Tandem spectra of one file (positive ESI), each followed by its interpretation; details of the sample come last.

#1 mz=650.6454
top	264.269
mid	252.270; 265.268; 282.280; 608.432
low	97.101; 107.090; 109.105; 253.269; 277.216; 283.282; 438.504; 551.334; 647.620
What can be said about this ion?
Main product ions: 438.504 C30H64N+, 282.280 C18H36NO+, 277.216 C18H29O2+, 264.269 C18H34N+, 252.270 C17H34N+, 97.101 C7H13+. Level 3: Cer 18:1;O2/24:0 | C42H83NO3 | [M+H]+. Elutes at 621 s.

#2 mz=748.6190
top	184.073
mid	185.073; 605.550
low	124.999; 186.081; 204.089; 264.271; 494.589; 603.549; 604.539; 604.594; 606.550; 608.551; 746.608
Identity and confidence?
Main product ions: 605.550 C39H73O4+, 604.539 C35H75NO4P+, 184.073 C5H15NO4P+, 124.999 C2H6O4P+. Level 3: PC O-34:0 | C42H86NO7P | [M+H]+. Elutes at 459 s.

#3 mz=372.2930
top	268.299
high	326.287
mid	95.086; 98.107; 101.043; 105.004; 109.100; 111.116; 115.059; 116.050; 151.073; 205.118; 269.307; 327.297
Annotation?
C21H42NO2S+; most likely C21H41NO2S as [M+H]+. No structure assigned. Likely class: Carboxylic acids and derivatives. Elutes at 453 s.
Possible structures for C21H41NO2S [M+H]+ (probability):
2-(octadec-9-enylamino)-3-sulfanylpropanoic acid, CCCCCCCCC=CCCCCCCCCNC(CS)C(=O)O (0.30)
CCCCCCCCCCCCCCCCCC1NC(C(=O)O)CS1 (in silico) (0.05)
something else (0.65)

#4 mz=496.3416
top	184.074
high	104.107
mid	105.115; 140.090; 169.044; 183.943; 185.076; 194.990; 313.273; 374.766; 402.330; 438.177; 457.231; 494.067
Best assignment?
Fragments: 184.074 C5H15NO4P+, 104.107 C5H14NO+. lysophosphatidylcholine; LPC 16:0; C24H50NO7P; [M+H]+. Elutes at 361 s.

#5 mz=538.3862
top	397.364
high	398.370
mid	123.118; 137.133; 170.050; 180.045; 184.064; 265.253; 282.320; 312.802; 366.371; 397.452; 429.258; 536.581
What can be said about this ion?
Fragments are those of a lysophosphatidylethanolamine. Mass fits LPE 22:0, C27H56NO7P, as [M+H]+. Elutes at 477 s.

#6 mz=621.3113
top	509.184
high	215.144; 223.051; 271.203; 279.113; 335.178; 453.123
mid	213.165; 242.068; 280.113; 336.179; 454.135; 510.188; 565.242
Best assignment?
Assigned ions: 509.184 C25H35O7P2+, 453.123 C21H27O7P2+, 223.051 C11H12O3P+, 215.144 C15H19O+. C33H51O7P2+; most likely C33H50O7P2 as [M+H]+. No structure assigned. Likely class: Benzene and substituted derivatives. Elutes at 524 s.
Possible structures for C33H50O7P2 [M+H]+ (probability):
CC(C)(C)c1ccc(OP2OCC3(CO2)COP(=O)(Oc2ccc(C(C)(C)C)cc2C(C)(C)C)OC3)c(C(C)(C)C)c1 (0.30)
CC(C)(C)c1ccc(OP2(=O)OCC3(CO2)COP(=O)(c2ccc(C(C)(C)C)cc2C(C)(C)C)OC3)c(C(C)(C)C)c1 (in silico) (0.04)
something else (0.66)

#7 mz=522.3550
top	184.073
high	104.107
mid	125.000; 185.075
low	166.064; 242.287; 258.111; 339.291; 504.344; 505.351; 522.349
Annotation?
Fragment formulas: 339.291 C21H39O3+, 184.073 C5H15NO4P+, 125.000 C2H6O4P+, 104.107 C5H14NO+. [M+H]+ of LPC 18:1, C26H52NO7P (rule-based lipid annotation). Elutes at 389 s.

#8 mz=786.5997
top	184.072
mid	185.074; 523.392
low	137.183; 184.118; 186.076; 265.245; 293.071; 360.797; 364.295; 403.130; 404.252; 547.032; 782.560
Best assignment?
Level 3: PC 36:2 | C44H84NO8P | [M+H]+. Elutes at 378 s.

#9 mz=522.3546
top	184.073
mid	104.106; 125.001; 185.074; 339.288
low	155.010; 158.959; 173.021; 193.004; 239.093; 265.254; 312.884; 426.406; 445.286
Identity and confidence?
Main product ions: 339.288 C21H39O3+, 184.073 C5H15NO4P+, 125.001 C2H6O4P+, 104.106 C5H14NO+. Fragments are those of a lysophosphatidylcholine. Mass fits LPC 18:1, C26H52NO7P, as [M+H]+. Elutes at 376 s.

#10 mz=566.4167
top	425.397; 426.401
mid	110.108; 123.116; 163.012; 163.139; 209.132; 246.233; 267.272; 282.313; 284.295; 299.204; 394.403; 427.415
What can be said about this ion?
Level 3: LPE 24:0 | C29H60NO7P | [M+H]+. Elutes at 546 s.

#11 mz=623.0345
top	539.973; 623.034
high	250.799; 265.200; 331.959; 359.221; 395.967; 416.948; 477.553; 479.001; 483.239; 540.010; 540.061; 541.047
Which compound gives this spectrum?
Not annotated. Elutes at 291 s.

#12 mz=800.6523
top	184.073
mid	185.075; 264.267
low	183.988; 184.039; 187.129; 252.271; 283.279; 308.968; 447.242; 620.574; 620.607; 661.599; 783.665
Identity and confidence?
Fragment formulas: 264.267 C18H34N+, 184.073 C5H15NO4P+, 184.039 C11H6NO2+. Level 3: PC O-38:2 | C46H90NO7P | [M+H]+. Elutes at 423 s.

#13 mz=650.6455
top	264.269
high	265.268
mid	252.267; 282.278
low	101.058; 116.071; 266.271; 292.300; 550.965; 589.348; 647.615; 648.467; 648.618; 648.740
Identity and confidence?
Peaks explained: 292.300 C20H38N+, 282.278 C18H36NO+, 264.269 C18H34N+, 252.267 C17H34N+, 116.071 C5H10NO2+. Lipid: Cer 18:1;O2/24:0 (C42H83NO3, [M+H]+). Elutes at 622 s.

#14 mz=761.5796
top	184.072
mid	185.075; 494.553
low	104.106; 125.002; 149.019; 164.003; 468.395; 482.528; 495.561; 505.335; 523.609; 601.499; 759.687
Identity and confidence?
The ion is C41H82N2O8P+. Likely class: Glycerophospholipids. Elutes at 784 s.

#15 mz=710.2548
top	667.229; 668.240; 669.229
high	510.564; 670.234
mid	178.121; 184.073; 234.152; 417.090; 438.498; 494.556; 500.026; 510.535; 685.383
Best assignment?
No annotation. Elutes at 603 s.

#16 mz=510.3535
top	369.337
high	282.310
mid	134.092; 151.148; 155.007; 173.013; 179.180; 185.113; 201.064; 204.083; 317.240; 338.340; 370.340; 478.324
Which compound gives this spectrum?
lysophosphatidylethanolamine; LPE 20:0; C25H52NO7P; [M+H]+. Elutes at 449 s.

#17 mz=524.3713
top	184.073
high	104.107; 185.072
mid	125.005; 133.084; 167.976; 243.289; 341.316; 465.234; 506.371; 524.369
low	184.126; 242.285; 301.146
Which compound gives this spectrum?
[M+H]+ of LPC 18:0, C26H54NO7P (rule-based lipid annotation). Elutes at 399 s.

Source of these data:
Source given for the study: Pseudomonas aeruginosa group
MS platform: maXis
Study design: Sputum samples from people with cystic fibrosis, healthy controls and a control group were grown in artificial media mimicking the CF lung at different pH values. The design tests how medium pH affects the metabolome of the resulting cultures. Raw sputum samples are also included.
Setting: pH 5.5
Material: sputum culture in artificial CF medium
Project: WinCF pH Experiments
Keywords: cystic fibrosis
